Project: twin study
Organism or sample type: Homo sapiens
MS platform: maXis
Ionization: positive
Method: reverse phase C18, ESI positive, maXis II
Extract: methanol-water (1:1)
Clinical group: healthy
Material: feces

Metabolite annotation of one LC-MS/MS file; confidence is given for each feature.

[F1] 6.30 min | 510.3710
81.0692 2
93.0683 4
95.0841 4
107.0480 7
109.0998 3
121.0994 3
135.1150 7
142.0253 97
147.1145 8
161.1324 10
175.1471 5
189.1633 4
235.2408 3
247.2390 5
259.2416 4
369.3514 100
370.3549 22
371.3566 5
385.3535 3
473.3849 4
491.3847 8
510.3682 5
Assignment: Level 3: C29H52NO4P | [M+H]+ | CC(C)CCCC(C)C1CCC2C3CC=C4CC(OP(=O)(O)OCCN)CCC4(C)C3CCC12C or isomer.
Peaks:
- 81.0692 C6H9+
- 95.0841 C7H11+
- 109.0998 C8H13+
- 135.1150 C10H15+
- 142.0253 C2H9NO4P+
- 161.1324 C12H17+
- 175.1471 C13H19+
- 189.1633 C14H21+
- 259.2416 C19H31+
- 369.3514 C27H45+ loss of C2H8NO4P
- 510.3682 C29H53NO4P+ (precursor)

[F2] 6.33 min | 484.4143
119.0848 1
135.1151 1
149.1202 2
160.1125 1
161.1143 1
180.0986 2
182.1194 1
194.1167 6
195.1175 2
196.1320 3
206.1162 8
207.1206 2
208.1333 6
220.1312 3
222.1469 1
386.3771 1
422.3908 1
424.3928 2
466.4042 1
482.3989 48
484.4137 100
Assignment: Best formula C32H53NO2 as [M+H]+; not identified further.
Peaks:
- 194.1167 C11H16NO2+
- 196.1320 C11H18NO2+
- 206.1162 C12H16NO2+
- 220.1312 C13H18NO2+
- 424.3928 C30H50N+ loss of C2H4O2
- 484.4137 C32H54NO2+ (precursor)

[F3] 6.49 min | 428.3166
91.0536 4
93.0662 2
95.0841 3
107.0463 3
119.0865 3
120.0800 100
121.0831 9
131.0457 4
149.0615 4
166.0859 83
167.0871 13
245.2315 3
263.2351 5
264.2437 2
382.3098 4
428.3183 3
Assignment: FA 18:2 amide of phenylalanine, C27H41NO3, [M+H]+ (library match).
Peaks:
- 91.0536 C7H7+
- 95.0841 C7H11+
- 120.0800 C8H10N+
- 166.0859 C9H12NO2+
- 263.2351 C18H31O+ loss of C9H11NO2
- 382.3098 C26H40NO+ loss of CH2O2
- 428.3183 C27H42NO3+ (precursor)

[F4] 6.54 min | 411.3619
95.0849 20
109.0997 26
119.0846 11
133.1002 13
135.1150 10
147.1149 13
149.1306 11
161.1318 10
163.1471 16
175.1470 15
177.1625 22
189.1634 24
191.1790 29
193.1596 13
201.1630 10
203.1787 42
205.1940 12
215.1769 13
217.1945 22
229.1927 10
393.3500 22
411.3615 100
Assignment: Level 3: related to the [M+H-H2O]+ ion of Oleanolic acid, CC1(C)CCC2(C(=O)O)CCC3(C)C(=CCC4C5(C)CCC(O)C(C)(C)C5CCC43C)C2C1, with -CO (-27.9949 Da). (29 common, 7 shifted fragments) Ion formula C29H47O+. The link is tentative.
Peaks:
- 95.0849 C7H11+
- 109.0997 C8H13+
- 119.0846 C9H11+
- 133.1002 C10H13+
- 135.1150 C10H15+
- 149.1306 C11H17+
- 161.1318 C12H17+
- 163.1471 C12H19+
- 175.1470 C13H19+
- 177.1625 C13H21+
- 189.1634 C14H21+
- 191.1790 C14H23+
- 201.1630 C15H21+
- 203.1787 C15H23+
- 205.1940 C15H25+
- 215.1769 C16H23+ loss of C13H24O
- 217.1945 C16H25+ loss of C13H22O
- 229.1927 C17H25+ loss of C12H22O
- 393.3500 C29H45+ loss of H2O
- 411.3615 C29H47O+ (precursor)

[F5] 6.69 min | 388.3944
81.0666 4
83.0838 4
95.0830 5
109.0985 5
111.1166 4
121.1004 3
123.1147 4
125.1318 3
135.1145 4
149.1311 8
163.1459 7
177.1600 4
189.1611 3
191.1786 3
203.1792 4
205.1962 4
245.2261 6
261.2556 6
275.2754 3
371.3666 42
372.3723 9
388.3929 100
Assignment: The ion is C27H50N+.
Peaks:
- 111.1166 C8H15+
- 121.1004 C9H13+
- 125.1318 C9H17+
- 149.1311 C11H17+
- 191.1786 C14H23+ loss of C13H27N
- 203.1792 C15H23+ loss of C12H27N
- 245.2261 C18H29+ loss of C9H21N
- 261.2556 C19H33+ loss of C8H17N
- 371.3666 C27H47+ loss of NH3
- 388.3929 C27H50N+ (precursor)

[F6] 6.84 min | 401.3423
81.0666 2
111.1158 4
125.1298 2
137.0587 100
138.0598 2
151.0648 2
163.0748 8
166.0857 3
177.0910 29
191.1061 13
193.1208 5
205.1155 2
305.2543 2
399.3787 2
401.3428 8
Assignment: The ion is C27H45O2+.
Peaks:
- 137.0587 C8H9O2+
- 163.0748 C10H11O2+
- 191.1061 C12H15O2+
- 193.1208 C12H17O2+
- 401.3428 C27H45O2+ (precursor)
Structure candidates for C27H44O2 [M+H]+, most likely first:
- 0.30 CC(=CCCC1(C)CCc2cc(O)cc(C)c2O1)CCCC(C)CCCC(C)C
- 0.70 not listed

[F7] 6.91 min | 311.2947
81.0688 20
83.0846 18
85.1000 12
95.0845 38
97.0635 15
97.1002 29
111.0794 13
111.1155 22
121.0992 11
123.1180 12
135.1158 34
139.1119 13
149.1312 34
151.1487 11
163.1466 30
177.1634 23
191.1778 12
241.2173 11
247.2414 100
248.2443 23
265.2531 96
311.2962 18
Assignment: Likely formula C20H38O2 ([M+H]+, ion C20H39O2+). Likely class: Fatty Acyls.
Peaks:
- 81.0688 C6H9+
- 83.0846 C6H11+
- 85.1000 C6H13+
- 95.0845 C7H11+
- 97.0635 C6H9O+
- 97.1002 C7H13+
- 111.0794 C7H11O+
- 111.1155 C8H15+
- 135.1158 C10H15+ loss of C10H24O2
- 149.1312 C11H17+ loss of C9H22O2
- 163.1466 C12H19+ loss of C8H20O2
- 247.2414 C18H31+ loss of C2H8O2
- 311.2962 C20H39O2+ (precursor)

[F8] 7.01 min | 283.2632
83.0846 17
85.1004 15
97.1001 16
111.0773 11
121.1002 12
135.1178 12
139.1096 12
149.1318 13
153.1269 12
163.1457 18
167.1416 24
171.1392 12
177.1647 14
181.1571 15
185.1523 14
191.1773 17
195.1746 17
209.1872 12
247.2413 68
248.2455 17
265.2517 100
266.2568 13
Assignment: The ion is C18H35O2+.
Peaks:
- 83.0846 C6H11+
- 85.1004 C6H13+ loss of C12H22O2
- 97.1001 C7H13+ loss of C11H22O2
- 121.1002 C9H13+ loss of C9H22O2
- 149.1318 C11H17+ loss of C7H18O2
- 153.1269 C10H17O+ loss of C8H18O
- 167.1416 C11H19O+ loss of C7H16O
- 181.1571 C12H21O+ loss of C6H14O
- 185.1523 C11H21O2+ loss of C7H14
- 247.2413 C18H31+ loss of 2 H2O
- 265.2517 C18H33O+ loss of H2O

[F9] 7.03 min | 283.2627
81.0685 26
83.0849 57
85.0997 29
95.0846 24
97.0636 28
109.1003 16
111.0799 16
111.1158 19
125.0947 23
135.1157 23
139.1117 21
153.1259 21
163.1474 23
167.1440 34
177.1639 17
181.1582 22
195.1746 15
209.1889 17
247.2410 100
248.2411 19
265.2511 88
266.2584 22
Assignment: The ion is C18H35O2+.
Peaks:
- 81.0685 C6H9+
- 83.0849 C6H11+
- 85.0997 C6H13+ loss of C12H22O2
- 95.0846 C7H11+ loss of C11H24O2
- 97.0636 C6H9O+ loss of C12H26O
- 109.1003 C8H13+ loss of C10H22O2
- 111.0799 C7H11O+ loss of C11H24O
- 111.1158 C8H15+ loss of C10H20O2
- 125.0947 C8H13O+ loss of C10H22O
- 135.1157 C10H15+ loss of C8H20O2
- 139.1117 C9H15O+ loss of C9H20O
- 153.1259 C10H17O+ loss of C8H18O
- 181.1582 C12H21O+ loss of C6H14O
- 209.1889 C14H25O+ loss of C4H10O
- 247.2410 C18H31+ loss of 2 H2O
- 265.2511 C18H33O+ loss of H2O

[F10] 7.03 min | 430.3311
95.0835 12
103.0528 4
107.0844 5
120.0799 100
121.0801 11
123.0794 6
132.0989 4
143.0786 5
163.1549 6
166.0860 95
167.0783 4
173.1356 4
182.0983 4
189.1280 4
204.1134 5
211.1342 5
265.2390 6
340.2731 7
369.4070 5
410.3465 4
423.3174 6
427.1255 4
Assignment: Likely formula C27H43NO3 ([M+H]+, ion C27H44NO3+).
Peaks:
- 107.0844 C8H11+
- 120.0799 C8H10N+
- 123.0794 C8H11O+
- 166.0860 C9H12NO2+

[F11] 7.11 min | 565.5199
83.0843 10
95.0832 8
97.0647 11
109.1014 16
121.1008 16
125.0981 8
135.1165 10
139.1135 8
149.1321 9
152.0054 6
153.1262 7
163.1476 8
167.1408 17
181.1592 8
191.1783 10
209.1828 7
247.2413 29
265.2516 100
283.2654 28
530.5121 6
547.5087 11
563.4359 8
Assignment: The ion is C36H69O4+.
Peaks:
- 83.0843 C6H11+
- 97.0647 C6H9O+
- 109.1014 C8H13+
- 121.1008 C9H13+
- 135.1165 C10H15+
- 149.1321 C11H17+
- 153.1262 C10H17O+
- 163.1476 C12H19+
- 191.1783 C14H23+
- 247.2413 C18H31+
- 265.2516 C18H33O+

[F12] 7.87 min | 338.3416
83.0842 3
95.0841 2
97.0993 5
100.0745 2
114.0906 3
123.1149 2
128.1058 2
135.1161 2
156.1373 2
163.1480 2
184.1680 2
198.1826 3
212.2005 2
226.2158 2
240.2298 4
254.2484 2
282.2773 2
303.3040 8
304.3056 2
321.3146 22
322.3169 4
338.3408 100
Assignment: Likely formula C22H43NO ([M+H]+, ion C22H44NO+).
Peaks:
- 83.0842 C6H11+
- 95.0841 C7H11+
- 100.0745 C5H10NO+
- 114.0906 C6H12NO+
- 128.1058 C7H14NO+
- 135.1161 C10H15+
- 156.1373 C9H18NO+ loss of C13H26
- 163.1480 C12H19+ loss of C10H25NO
- 184.1680 C11H22NO+ loss of C11H22
- 212.2005 C13H26NO+ loss of C9H18
- 226.2158 C14H28NO+ loss of C8H16
- 240.2298 C15H30NO+ loss of C7H14
- 282.2773 C18H36NO+ loss of C4H8
- 303.3040 C22H39+ loss of H2O + NH3
- 321.3146 C22H41O+ loss of NH3
- 338.3408 C22H44NO+ (precursor)

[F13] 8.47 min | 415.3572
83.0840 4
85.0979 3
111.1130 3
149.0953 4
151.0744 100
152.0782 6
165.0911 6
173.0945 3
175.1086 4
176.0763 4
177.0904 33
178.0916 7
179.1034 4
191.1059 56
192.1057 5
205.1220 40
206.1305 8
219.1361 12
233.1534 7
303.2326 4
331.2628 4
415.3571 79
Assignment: The ion is C28H47O2+.
Peaks:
- 83.0840 C6H11+
- 151.0744 C9H11O2+
- 177.0904 C11H13O2+
- 191.1059 C12H15O2+
- 205.1220 C13H17O2+
- 219.1361 C14H19O2+ loss of C14H28
- 233.1534 C15H21O2+ loss of C13H26
- 415.3571 C28H47O2+ (precursor)

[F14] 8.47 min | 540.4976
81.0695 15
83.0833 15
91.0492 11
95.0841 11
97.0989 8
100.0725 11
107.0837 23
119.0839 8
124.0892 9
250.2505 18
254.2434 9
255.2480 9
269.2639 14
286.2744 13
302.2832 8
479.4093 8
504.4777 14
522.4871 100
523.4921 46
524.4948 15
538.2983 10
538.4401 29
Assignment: The ion is C33H66NO4+.
Peaks:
- 81.0695 C6H9+
- 95.0841 C7H11+
- 119.0839 C9H11+
- 250.2505 C17H32N+
- 522.4871 C33H64NO3+ loss of H2O

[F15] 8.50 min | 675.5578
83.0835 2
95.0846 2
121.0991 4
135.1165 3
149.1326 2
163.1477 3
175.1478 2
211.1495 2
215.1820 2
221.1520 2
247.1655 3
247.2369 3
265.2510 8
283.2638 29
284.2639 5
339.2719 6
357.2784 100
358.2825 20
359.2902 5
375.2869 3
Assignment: The ion is C42H75O6+.
Peaks:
- 265.2510 C18H33O+
- 357.2784 C24H37O2+
- 359.2902 C24H39O2+

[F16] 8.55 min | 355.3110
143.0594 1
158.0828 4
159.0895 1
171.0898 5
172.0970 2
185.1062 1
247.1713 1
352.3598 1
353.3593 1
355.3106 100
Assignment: The ion is C24H39N2+.
Peaks:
- 143.0594 C9H7N2+
- 158.0828 C10H10N2+•
- 171.0898 C11H11N2+ loss of C13H28
- 185.1062 C12H13N2+ loss of C12H26
- 355.3106 C24H39N2+ (precursor)

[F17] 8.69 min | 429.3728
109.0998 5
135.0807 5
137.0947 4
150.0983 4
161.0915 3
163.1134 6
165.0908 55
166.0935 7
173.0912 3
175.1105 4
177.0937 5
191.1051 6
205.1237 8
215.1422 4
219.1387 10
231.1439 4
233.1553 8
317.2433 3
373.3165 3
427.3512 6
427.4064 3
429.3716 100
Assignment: The ion is C29H49O2+.
Peaks:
- 109.0998 C8H13+
- 137.0947 C9H13O+
- 165.0908 C10H13O2+
- 175.1105 C12H15O+
- 191.1051 C12H15O2+
- 215.1422 C15H19O+
- 429.3716 C29H49O2+ (precursor)

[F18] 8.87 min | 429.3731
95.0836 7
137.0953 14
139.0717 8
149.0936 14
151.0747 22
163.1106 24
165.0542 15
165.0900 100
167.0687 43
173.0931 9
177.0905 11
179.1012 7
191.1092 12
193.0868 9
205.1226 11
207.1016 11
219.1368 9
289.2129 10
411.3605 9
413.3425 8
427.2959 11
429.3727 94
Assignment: The ion is C29H49O2+.
Peaks:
- 137.0953 C9H13O+
- 151.0747 C9H11O2+
- 163.1106 C11H15O+
- 165.0900 C10H13O2+
- 177.0905 C11H13O2+
- 219.1368 C14H19O2+
- 289.2129 C19H29O2+ loss of C10H20
- 411.3605 C29H47O+ loss of H2O
- 429.3727 C29H49O2+ (precursor)

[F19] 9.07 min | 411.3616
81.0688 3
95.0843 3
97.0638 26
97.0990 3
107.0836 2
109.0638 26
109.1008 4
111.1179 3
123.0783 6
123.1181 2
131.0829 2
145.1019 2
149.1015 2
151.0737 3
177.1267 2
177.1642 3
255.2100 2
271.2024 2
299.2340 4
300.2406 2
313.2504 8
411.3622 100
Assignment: Likely formula C29H46O ([M+H]+, ion C29H47O+). Likely class: Steroids and steroid derivatives.
Peaks:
- 81.0688 C6H9+
- 95.0843 C7H11+
- 97.0638 C6H9O+
- 109.0638 C7H9O+
- 109.1008 C8H13+
- 177.1267 C12H17O+
- 255.2100 C19H27+ loss of C10H20O
- 271.2024 C19H27O+ loss of C10H20
- 299.2340 C21H31O+ loss of C8H16
- 313.2504 C22H33O+ loss of C7H14
- 411.3622 C29H47O+ (precursor)
Structure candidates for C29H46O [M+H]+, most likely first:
- 0.21 Stigmasta-4,22-dien-3-one, CCC(C=CC(C)C1CCC2C3CCC4=CC(=O)CCC4(C)C3CCC12C)C(C)C
- 0.03 C=C(CCC(C)C1CCC2C3CCC4=CC(=O)CCC4(C)C3CCC12C)C(C)CC
- 0.76 not listed

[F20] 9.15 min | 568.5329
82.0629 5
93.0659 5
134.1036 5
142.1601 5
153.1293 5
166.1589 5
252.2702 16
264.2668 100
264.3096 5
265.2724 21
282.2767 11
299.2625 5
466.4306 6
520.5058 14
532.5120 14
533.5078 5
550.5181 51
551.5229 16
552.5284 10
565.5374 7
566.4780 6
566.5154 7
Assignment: Likely formula C35H69NO4 ([M+H]+, ion C35H70NO4+).
Peaks:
- 166.1589 C11H20N+
- 264.2668 C18H34N+
- 282.2767 C18H36NO+
- 520.5058 C34H66NO2+ loss of CH4O2
- 550.5181 C35H68NO3+ loss of H2O

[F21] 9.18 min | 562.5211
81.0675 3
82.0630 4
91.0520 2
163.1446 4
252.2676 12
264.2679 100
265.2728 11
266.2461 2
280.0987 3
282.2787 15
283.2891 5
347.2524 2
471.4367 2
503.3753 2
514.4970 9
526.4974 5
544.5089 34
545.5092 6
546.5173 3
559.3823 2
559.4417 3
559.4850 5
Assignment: Cer 18:1;O2/18:2, C36H67NO3, [M+H]+; ceramide by its class-specific fragments.
Peaks:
- 252.2676 C17H34N+
- 264.2679 C18H34N+
- 282.2787 C18H36NO+
- 514.4970 C35H64NO+ loss of CH4O2
- 526.4974 C36H64NO+ loss of 2 H2O

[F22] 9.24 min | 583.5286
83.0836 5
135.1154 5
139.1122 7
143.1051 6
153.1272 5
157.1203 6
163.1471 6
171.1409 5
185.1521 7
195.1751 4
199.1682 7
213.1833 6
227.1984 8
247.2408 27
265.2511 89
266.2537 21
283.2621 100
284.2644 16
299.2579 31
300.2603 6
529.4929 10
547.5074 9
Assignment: The ion is C36H71O5+.
Peaks:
- 135.1154 C10H15+
- 143.1051 C8H15O2+
- 153.1272 C10H17O+
- 163.1471 C12H19+
- 185.1521 C11H21O2+
- 199.1682 C12H23O2+
- 213.1833 C13H25O2+
- 227.1984 C14H27O2+
- 247.2408 C18H31+
- 265.2511 C18H33O+
- 283.2621 C18H35O2+
- 299.2579 C18H35O3+
- 529.4929 C36H65O2+ loss of 3 H2O
- 547.5074 C36H67O3+ loss of 2 H2O

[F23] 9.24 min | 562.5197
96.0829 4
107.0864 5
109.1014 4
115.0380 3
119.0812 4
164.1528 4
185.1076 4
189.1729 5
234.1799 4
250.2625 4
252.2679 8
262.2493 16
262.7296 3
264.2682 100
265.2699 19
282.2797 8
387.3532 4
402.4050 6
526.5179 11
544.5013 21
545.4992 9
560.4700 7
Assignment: Head-group and chain ions give ceramide: Cer 18:1;O2/18:2, C36H67NO3, [M+H]+. Double-bond positions are not determined.
Peaks:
- 252.2679 C17H34N+
- 264.2682 C18H34N+
- 402.4050 C28H52N+ loss of C8H16O3

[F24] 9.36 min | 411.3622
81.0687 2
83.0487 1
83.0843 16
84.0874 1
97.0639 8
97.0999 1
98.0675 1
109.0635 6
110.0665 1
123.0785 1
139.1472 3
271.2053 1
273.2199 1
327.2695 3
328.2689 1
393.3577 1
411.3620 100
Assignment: The ion is C29H47O+. Likely class: Steroids and steroid derivatives.
Peaks:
- 81.0687 C6H9+
- 83.0843 C6H11+
- 97.0639 C6H9O+
- 97.0999 C7H13+
- 109.0635 C7H9O+
- 139.1472 C10H19+
- 271.2053 C19H27O+ loss of C10H20
- 273.2199 C19H29O+ loss of C10H18
- 411.3620 C29H47O+ (precursor)

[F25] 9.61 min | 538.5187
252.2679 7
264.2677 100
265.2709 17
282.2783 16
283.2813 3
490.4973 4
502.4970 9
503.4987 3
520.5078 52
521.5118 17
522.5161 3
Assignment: ceramide; Cer 18:1;O2/16:0; C34H67NO3; [M+H]+.
Peaks:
- 252.2679 C17H34N+
- 264.2677 C18H34N+
- 282.2783 C18H36NO+
- 502.4970 C34H64NO+ loss of 2 H2O
- 520.5078 C34H66NO2+ loss of H2O
